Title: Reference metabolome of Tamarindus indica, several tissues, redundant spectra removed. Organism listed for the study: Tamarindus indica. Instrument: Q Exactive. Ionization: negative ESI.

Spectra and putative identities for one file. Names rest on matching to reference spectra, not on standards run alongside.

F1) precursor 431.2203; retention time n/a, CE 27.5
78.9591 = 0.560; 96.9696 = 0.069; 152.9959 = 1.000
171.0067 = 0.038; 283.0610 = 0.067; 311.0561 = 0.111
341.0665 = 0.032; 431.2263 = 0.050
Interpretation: [M-H]- of LPA 18:3, C21H37O7P.
Peak formulas, by exact mass: m/z 78.9591 O3P-; m/z 96.9696 H2O4P-; m/z 152.9959 C3H6O5P-

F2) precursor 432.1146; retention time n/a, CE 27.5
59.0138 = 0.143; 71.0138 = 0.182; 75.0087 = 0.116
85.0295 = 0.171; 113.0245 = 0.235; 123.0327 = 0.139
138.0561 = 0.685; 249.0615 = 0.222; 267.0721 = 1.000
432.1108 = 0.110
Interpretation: Tentative composition C17H22NO12-.
Peak formulas, by exact mass: m/z 59.0138 C2H3O2-; m/z 71.0138 C3H3O2-; m/z 75.0087 C2H3O3-; m/z 85.0295 C4H5O2-; m/z 113.0245 C5H5O3-; m/z 123.0327 C6H5NO2-•; m/z 138.0561 C7H8NO2-; m/z 249.0615 C9H13O8-; m/z 267.0721 C9H15O9-; m/z 432.1108 precursor

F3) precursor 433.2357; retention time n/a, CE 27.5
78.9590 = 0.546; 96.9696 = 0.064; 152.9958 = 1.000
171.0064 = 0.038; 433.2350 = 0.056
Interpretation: Likely formula C21H39O7P ([M-H]-, ion C21H38O7P-). Likely class: Glycerophospholipids.
Peak formulas, by exact mass: m/z 78.9590 O3P-; m/z 96.9696 H2O4P-; m/z 152.9958 C3H6O5P-; m/z 433.2350 precursor

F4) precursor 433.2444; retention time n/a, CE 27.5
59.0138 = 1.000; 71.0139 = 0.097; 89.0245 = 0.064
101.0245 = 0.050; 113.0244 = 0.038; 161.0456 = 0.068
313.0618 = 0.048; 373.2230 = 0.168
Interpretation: The ion is C21H37O9-.
Peak formulas, by exact mass: m/z 59.0138 C2H3O2-; m/z 71.0139 C3H3O2-; m/z 89.0245 C3H5O3-; m/z 101.0245 C4H5O3-; m/z 161.0456 C6H9O5-; m/z 373.2230 C19H33O7-

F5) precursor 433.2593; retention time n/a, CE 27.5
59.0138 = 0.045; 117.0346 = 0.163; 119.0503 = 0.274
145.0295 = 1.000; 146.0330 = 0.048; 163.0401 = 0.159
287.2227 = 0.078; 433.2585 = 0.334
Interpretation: Likely formula C25H38O6 ([M-H]-, ion C25H37O6-).
Candidates for C25H38O6 [M-H]-, with the chance of each: O=C(O)CCCCCCCC(O)CCCCCCCOC(=O)C=Cc1ccc(O)cc1 (in silico): 0.04; O=C(O)CCCCCCCCC(O)CCCCCCOC(=O)C=Cc1ccc(O)cc1 (in silico): 0.04; O=C(O)CCCCCCCCC(CCCCCCO)OC(=O)C=Cc1ccc(O)cc1 (in silico): 0.03; other: 0.89
Peak formulas, by exact mass: m/z 59.0138 C2H3O2-; m/z 117.0346 C8H5O-; m/z 119.0503 C8H7O-; m/z 145.0295 C9H5O2-; m/z 163.0401 C9H7O3-; m/z 287.2227 C16H31O4-; m/z 433.2585 precursor

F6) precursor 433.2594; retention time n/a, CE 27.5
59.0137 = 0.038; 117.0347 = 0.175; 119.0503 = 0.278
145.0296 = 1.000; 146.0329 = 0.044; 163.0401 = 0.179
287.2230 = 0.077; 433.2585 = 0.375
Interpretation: Likely formula C25H38O6 ([M-H]-, ion C25H37O6-).
Candidates for C25H38O6 [M-H]-, with the chance of each: O=C(O)CCCCCCCC(O)CCCCCCCOC(=O)C=Cc1ccc(O)cc1 (in silico): 0.04; O=C(O)CCCCCCCCC(O)CCCCCCOC(=O)C=Cc1ccc(O)cc1 (in silico): 0.04; O=C(O)CCCCCCCCC(CCCCCCO)OC(=O)C=Cc1ccc(O)cc1 (in silico): 0.03; other: 0.89
Peak formulas, by exact mass: m/z 117.0347 C8H5O-; m/z 119.0503 C8H7O-; m/z 145.0296 C9H5O2-; m/z 163.0401 C9H7O3-; m/z 287.2230 C16H31O4-; m/z 433.2585 precursor

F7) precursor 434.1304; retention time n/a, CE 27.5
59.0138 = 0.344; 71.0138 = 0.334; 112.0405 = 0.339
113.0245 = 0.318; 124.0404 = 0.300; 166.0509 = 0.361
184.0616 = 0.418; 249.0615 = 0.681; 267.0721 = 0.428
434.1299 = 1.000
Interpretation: The ion is C17H24NO12-.
Peak formulas, by exact mass: m/z 59.0138 C2H3O2-; m/z 71.0138 C3H3O2-; m/z 112.0405 C5H6NO2-; m/z 113.0245 C5H5O3-; m/z 124.0404 C6H6NO2-; m/z 166.0509 C8H8NO3-; m/z 184.0616 C8H10NO4-; m/z 249.0615 C9H13O8-; m/z 267.0721 C9H15O9-; m/z 434.1299 precursor

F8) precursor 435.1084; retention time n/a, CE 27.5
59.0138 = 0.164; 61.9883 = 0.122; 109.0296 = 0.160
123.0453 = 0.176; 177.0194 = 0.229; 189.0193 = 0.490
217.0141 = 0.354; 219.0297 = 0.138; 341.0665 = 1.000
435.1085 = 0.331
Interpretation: The ion is C24H19O8-. Likely class: Flavonoids.
Peak formulas, by exact mass: m/z 59.0138 C2H3O2-; m/z 109.0296 C6H5O2-; m/z 123.0453 C7H7O2-; m/z 177.0194 C9H5O4-; m/z 219.0297 C11H7O5-; m/z 341.0665 C18H13O7-; m/z 435.1085 precursor

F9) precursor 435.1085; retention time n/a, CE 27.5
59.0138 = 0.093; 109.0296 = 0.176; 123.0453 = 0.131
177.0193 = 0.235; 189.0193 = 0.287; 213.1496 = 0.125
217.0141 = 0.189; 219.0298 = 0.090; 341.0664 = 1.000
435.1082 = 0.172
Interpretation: Likely formula C24H20O8 ([M-H]-, ion C24H19O8-). Likely class: Flavonoids.
Candidates for C24H20O8 [M-H]-, with the chance of each: O=C1CC(c2ccc(O)cc2)c2c(O)cc3c(c2O1)CC(O)C(c1ccc(O)c(O)c1)O3 (in silico): 0.09; O=C1CC(c2ccc(O)cc2)c2c(cc(O)c3c2OC(c2ccc(O)c(O)c2)C(O)C3)O1: 0.08; other: 0.83
Peak formulas, by exact mass: m/z 59.0138 C2H3O2-; m/z 109.0296 C6H5O2-; m/z 123.0453 C7H7O2-; m/z 177.0193 C9H5O4-; m/z 219.0298 C11H7O5-; m/z 341.0664 C18H13O7-; m/z 435.1082 precursor

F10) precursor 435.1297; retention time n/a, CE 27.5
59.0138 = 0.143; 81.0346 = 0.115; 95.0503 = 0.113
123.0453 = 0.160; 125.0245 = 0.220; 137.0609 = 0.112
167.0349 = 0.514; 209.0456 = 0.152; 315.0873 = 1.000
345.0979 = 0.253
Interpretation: [M-H]-, C21H24O10, c1c(O)c(C(=O)CCc2ccc(O)cc2)c(O)c(C2OC(CO)C(O)C(O)C2O)c1O, Nothofagin [level 2] A positional isomer or stereoisomer could give the same spectrum. Compound class: Linear 1,3-diarylpropanoids.
Peak formulas, by exact mass: m/z 81.0346 C5H5O-; m/z 95.0503 C6H7O-; m/z 123.0453 C7H7O2-; m/z 125.0245 C6H5O3-; m/z 137.0609 C8H9O2-; m/z 167.0349 C8H7O4-; m/z 209.0456 C10H9O5-; m/z 315.0873 C17H15O6-; m/z 345.0979 C18H17O7-

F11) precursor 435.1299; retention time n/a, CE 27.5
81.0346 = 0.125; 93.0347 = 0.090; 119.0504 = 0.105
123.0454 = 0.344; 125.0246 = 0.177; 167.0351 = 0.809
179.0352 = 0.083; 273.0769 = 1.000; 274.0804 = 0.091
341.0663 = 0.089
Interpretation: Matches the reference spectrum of Phloridzin. Formula C21H24O10, ion [M-H]-, structure O=C(CCc1ccc(O)cc1)c1c(O)cc(O)cc1OC1OC(CO)C(O)C(O)C1O. Regioisomers cannot be ruled out by MS2. (Flavonoids).
Peak formulas, by exact mass: m/z 81.0346 C5H5O-; m/z 93.0347 C6H5O-; m/z 119.0504 C8H7O-; m/z 123.0454 C7H7O2-; m/z 125.0246 C6H5O3-; m/z 167.0351 C8H7O4-; m/z 179.0352 C9H7O4-; m/z 273.0769 C15H13O5-

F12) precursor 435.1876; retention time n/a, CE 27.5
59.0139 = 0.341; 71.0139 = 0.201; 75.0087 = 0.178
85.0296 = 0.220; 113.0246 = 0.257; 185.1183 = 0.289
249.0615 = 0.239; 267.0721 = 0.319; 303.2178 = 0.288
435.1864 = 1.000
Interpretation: The ion is C19H31O11-.
Peak formulas, by exact mass: m/z 59.0139 C2H3O2-; m/z 71.0139 C3H3O2-; m/z 75.0087 C2H3O3-; m/z 85.0296 C4H5O2-; m/z 113.0246 C5H5O3-; m/z 185.1183 C10H17O3-; m/z 249.0615 C9H13O8-; m/z 267.0721 C9H15O9-; m/z 303.2178 C16H31O5-; m/z 435.1864 precursor

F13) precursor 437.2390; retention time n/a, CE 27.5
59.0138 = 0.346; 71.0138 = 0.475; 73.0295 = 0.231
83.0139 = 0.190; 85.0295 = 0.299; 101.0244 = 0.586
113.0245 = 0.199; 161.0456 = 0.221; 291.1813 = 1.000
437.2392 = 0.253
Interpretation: The ion is C20H37O10-. Likely class: Fatty Acyls.
Peak formulas, by exact mass: m/z 59.0138 C2H3O2-; m/z 71.0138 C3H3O2-; m/z 73.0295 C3H5O2-; m/z 83.0139 C4H3O2-; m/z 85.0295 C4H5O2-; m/z 101.0244 C4H5O3-; m/z 113.0245 C5H5O3-; m/z 161.0456 C6H9O5-; m/z 291.1813 C14H27O6-; m/z 437.2392 precursor

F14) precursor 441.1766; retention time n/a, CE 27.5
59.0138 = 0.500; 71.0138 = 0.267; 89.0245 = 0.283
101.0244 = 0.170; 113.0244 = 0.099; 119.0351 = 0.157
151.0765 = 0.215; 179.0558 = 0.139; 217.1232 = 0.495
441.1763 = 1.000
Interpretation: Likely formula C21H30O10 ([M-H]-, ion C21H29O10-).
Peak formulas, by exact mass: m/z 59.0138 C2H3O2-; m/z 71.0138 C3H3O2-; m/z 89.0245 C3H5O3-; m/z 101.0244 C4H5O3-; m/z 113.0244 C5H5O3-; m/z 119.0351 C4H7O4-; m/z 151.0765 C9H11O2-; m/z 179.0558 C6H11O6-; m/z 217.1232 C14H17O2-; m/z 441.1763 precursor

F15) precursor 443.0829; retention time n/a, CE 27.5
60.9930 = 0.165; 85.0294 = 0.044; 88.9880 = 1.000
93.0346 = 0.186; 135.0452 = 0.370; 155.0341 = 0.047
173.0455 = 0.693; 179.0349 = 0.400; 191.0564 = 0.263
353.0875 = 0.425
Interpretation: Level 4: C18H20O13 | [M-H]-.
Peak formulas, by exact mass: m/z 60.9930 CHO3-; m/z 85.0294 C4H5O2-; m/z 88.9880 C2HO4-; m/z 93.0346 C6H5O-; m/z 135.0452 C8H7O2-; m/z 173.0455 C7H9O5-; m/z 179.0349 C9H7O4-; m/z 191.0564 C7H11O6-; m/z 353.0875 C16H17O9-

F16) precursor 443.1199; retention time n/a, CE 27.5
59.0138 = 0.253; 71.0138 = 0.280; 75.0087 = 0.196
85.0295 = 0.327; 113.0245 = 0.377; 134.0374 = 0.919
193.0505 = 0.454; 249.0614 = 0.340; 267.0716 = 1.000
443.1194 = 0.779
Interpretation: The ion is C19H23O12-. Likely class: Organooxygen compounds.
Peak formulas, by exact mass: m/z 59.0138 C2H3O2-; m/z 71.0138 C3H3O2-; m/z 75.0087 C2H3O3-; m/z 85.0295 C4H5O2-; m/z 113.0245 C5H5O3-; m/z 134.0374 C8H6O2-•; m/z 193.0505 C10H9O4-; m/z 249.0614 C9H13O8-; m/z 267.0716 C9H15O9-; m/z 443.1194 precursor

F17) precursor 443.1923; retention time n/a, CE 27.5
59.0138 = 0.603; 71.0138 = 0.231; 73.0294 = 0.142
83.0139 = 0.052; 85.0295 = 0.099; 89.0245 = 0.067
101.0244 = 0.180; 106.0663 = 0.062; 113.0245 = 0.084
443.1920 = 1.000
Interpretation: Likely formula C21H32O10 ([M-H]-, ion C21H31O10-). Likely class: Prenol lipids.
Candidates for C21H32O10 [M-H]-, with the chance of each: dihydrophaseic acid 4-O-glucoside, CC(C=CC1(O)C2(C)COC1(C)CC(OC1OC(CO)C(O)C(O)C1O)C2)=CC(=O)O: 0.16; other: 0.84
Peak formulas, by exact mass: m/z 59.0138 C2H3O2-; m/z 71.0138 C3H3O2-; m/z 73.0294 C3H5O2-; m/z 83.0139 C4H3O2-; m/z 85.0295 C4H5O2-; m/z 89.0245 C3H5O3-; m/z 101.0244 C4H5O3-; m/z 113.0245 C5H5O3-; m/z 443.1920 precursor

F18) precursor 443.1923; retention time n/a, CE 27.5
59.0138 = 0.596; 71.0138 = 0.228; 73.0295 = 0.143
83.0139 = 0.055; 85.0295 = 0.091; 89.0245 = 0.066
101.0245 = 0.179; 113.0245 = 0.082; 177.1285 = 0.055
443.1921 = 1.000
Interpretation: Likely formula C21H32O10 ([M-H]-, ion C21H31O10-). Likely class: Prenol lipids.
Candidates for C21H32O10 [M-H]-, with the chance of each: dihydrophaseic acid 4-O-glucoside, CC(C=CC1(O)C2(C)COC1(C)CC(OC1OC(CO)C(O)C(O)C1O)C2)=CC(=O)O: 0.16; other: 0.84
Peak formulas, by exact mass: m/z 59.0138 C2H3O2-; m/z 71.0138 C3H3O2-; m/z 73.0295 C3H5O2-; m/z 83.0139 C4H3O2-; m/z 85.0295 C4H5O2-; m/z 89.0245 C3H5O3-; m/z 101.0245 C4H5O3-; m/z 113.0245 C5H5O3-; m/z 177.1285 C12H17O-; m/z 443.1921 precursor

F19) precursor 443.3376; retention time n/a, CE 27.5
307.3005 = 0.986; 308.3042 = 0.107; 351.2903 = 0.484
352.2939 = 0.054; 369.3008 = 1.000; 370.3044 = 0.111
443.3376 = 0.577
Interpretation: The ion is C25H47O6-.
Peak formulas, by exact mass: m/z 307.3005 C21H39O-; m/z 351.2903 C22H39O3-; m/z 369.3008 C22H41O4-; m/z 443.3376 precursor

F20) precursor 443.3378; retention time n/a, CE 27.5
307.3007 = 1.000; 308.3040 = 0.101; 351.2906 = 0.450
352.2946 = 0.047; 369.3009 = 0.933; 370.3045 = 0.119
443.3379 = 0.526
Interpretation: The ion is C25H47O6-.
Peak formulas, by exact mass: m/z 307.3007 C21H39O-; m/z 351.2906 C22H39O3-; m/z 369.3009 C22H41O4-; m/z 443.3379 precursor

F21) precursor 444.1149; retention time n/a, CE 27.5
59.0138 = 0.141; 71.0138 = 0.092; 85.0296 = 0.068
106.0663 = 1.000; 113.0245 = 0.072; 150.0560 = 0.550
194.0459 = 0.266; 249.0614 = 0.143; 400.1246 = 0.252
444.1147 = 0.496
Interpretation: Likely formula C18H23NO12 ([M-H]-, ion C18H22NO12-). Likely class: Organooxygen compounds.
Peak formulas, by exact mass: m/z 59.0138 C2H3O2-; m/z 71.0138 C3H3O2-; m/z 85.0296 C4H5O2-; m/z 106.0663 C7H8N-; m/z 113.0245 C5H5O3-; m/z 150.0560 C8H8NO2-; m/z 194.0459 C9H8NO4-; m/z 249.0614 C9H13O8-; m/z 400.1246 C17H22NO10-; m/z 444.1147 precursor

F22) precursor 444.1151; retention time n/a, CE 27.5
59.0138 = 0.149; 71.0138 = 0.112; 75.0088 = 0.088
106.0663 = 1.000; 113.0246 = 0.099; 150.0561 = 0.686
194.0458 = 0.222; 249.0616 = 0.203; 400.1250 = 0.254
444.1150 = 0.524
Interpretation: The ion is C18H22NO12-. Likely class: Organooxygen compounds.
Peak formulas, by exact mass: m/z 59.0138 C2H3O2-; m/z 71.0138 C3H3O2-; m/z 75.0088 C2H3O3-; m/z 106.0663 C7H8N-; m/z 113.0246 C5H5O3-; m/z 150.0561 C8H8NO2-; m/z 194.0458 C9H8NO4-; m/z 249.0616 C9H13O8-; m/z 400.1250 C17H22NO10-; m/z 444.1150 precursor

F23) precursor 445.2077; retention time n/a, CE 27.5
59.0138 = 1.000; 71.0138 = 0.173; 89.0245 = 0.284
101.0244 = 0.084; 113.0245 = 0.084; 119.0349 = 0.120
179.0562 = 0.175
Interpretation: Likely formula C21H34O10 ([M-H]-, ion C21H33O10-). Likely class: Prenol lipids.
Candidates, with the chance of each: CC(C=CC1(O)C(C)(C)CC(OC2OC(CO)C(O)C(O)C2O)CC1(C)O)=CC(=O)O as [M-H]-: 0.05; CC(=O)C=CC=C1C(C)(C)CC(OC2OC(CO)C(O)C(O)C2O)CC1(C)O as [M+HCOO]-: 0.04; CC(=CCC(COC1OC(CO)C(O)C(O)C1O)C(C)C(=O)O)CC1CC(C)C(=O)O1 as [M-H]-: 0.03; other: 0.88
Peak formulas, by exact mass: m/z 59.0138 C2H3O2-; m/z 71.0138 C3H3O2-; m/z 89.0245 C3H5O3-; m/z 101.0244 C4H5O3-; m/z 113.0245 C5H5O3-; m/z 119.0349 C4H7O4-; m/z 179.0562 C6H11O6-

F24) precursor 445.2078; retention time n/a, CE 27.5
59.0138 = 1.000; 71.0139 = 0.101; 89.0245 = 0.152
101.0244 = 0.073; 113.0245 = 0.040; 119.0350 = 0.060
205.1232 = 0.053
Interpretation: Likely formula C21H34O10 ([M-H]-, ion C21H33O10-). Likely class: Prenol lipids.
Candidates, with the chance of each: CC(C=CC1(O)C(C)(C)CC(OC2OC(CO)C(O)C(O)C2O)CC1(C)O)=CC(=O)O as [M-H]-: 0.05; CC(=O)C=CC=C1C(C)(C)CC(OC2OC(CO)C(O)C(O)C2O)CC1(C)O as [M+HCOO]-: 0.04; CC(=CCC(COC1OC(CO)C(O)C(O)C1O)C(C)C(=O)O)CC1CC(C)C(=O)O1 as [M-H]-: 0.03; other: 0.88
Peak formulas, by exact mass: m/z 59.0138 C2H3O2-; m/z 71.0139 C3H3O2-; m/z 89.0245 C3H5O3-; m/z 101.0244 C4H5O3-; m/z 113.0245 C5H5O3-; m/z 119.0350 C4H7O4-; m/z 205.1232 C13H17O2-

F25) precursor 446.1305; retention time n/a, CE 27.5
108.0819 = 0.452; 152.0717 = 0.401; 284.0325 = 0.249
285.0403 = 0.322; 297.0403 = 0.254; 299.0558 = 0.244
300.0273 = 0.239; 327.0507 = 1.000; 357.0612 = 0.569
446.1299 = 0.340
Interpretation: Formula C18H25NO12 ([M-H]-), rings plus double bonds: 7. No structure assigned.
Peak formulas, by exact mass: m/z 108.0819 C7H10N-; m/z 152.0717 C8H10NO2-; m/z 284.0325 C15H8O6-•; m/z 285.0403 C15H9O6-; m/z 297.0403 C16H9O6-; m/z 299.0558 C16H11O6-; m/z 300.0273 C15H8O7-•; m/z 327.0507 C17H11O7-; m/z 357.0612 C18H13O8-; m/z 446.1299 precursor

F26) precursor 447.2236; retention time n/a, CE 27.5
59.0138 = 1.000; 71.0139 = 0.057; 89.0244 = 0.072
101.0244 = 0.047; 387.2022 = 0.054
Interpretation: The ion is C21H35O10-. Likely class: Prenol lipids.
Peak formulas, by exact mass: m/z 59.0138 C2H3O2-; m/z 71.0139 C3H3O2-; m/z 89.0244 C3H5O3-; m/z 101.0244 C4H5O3-; m/z 387.2022 C19H31O8-

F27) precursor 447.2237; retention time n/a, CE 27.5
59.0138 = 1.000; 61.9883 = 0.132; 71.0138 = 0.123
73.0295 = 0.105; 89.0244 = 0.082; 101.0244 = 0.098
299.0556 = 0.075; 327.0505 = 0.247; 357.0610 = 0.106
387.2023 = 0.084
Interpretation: The ion is C21H35O10-. Likely class: Prenol lipids.
Peak formulas, by exact mass: m/z 59.0138 C2H3O2-; m/z 71.0138 C3H3O2-; m/z 73.0295 C3H5O2-; m/z 89.0244 C3H5O3-; m/z 101.0244 C4H5O3-; m/z 387.2023 C19H31O8-

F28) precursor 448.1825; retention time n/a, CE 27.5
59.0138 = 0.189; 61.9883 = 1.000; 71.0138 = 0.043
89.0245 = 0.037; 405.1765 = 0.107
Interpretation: Formula only (level 4): ion C19H30NO11-; adduct uncertain.
Peak formulas, by exact mass: m/z 59.0138 C2H3O2-; m/z 71.0138 C3H3O2-; m/z 405.1765 C18H29O10-

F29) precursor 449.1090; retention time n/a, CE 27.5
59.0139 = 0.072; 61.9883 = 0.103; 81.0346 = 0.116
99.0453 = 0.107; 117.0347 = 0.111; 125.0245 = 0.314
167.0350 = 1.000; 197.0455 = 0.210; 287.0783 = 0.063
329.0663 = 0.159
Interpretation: The ion is C21H21O11-.
Peak formulas, by exact mass: m/z 59.0139 C2H3O2-; m/z 81.0346 C5H5O-; m/z 99.0453 C5H7O2-; m/z 117.0347 C8H5O-; m/z 125.0245 C6H5O3-; m/z 167.0350 C8H7O4-; m/z 197.0455 C9H9O5-; m/z 287.0783 C12H15O8-; m/z 329.0663 C17H13O7-

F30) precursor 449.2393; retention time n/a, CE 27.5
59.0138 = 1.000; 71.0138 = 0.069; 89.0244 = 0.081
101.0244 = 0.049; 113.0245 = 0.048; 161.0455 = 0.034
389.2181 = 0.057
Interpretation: The ion is C21H37O10-.
Candidates for C19H34O8 [M+CH3COO]-, with the chance of each: 7-Megastigmene-3,6,9-triol 9-glucoside, CC(C=CC1(O)C(C)CC(O)CC1(C)C)OC1OC(CO)C(O)C(O)C1O: 0.09; Rehmaionoside B, CC(O)C=CC1(O)C(C)(C)CCCC1(C)OC1OC(CO)C(O)C(O)C1O: 0.04; other: 0.87
Peak formulas, by exact mass: m/z 59.0138 C2H3O2-; m/z 71.0138 C3H3O2-; m/z 89.0244 C3H5O3-; m/z 101.0244 C4H5O3-; m/z 113.0245 C5H5O3-; m/z 389.2181 C19H33O8-
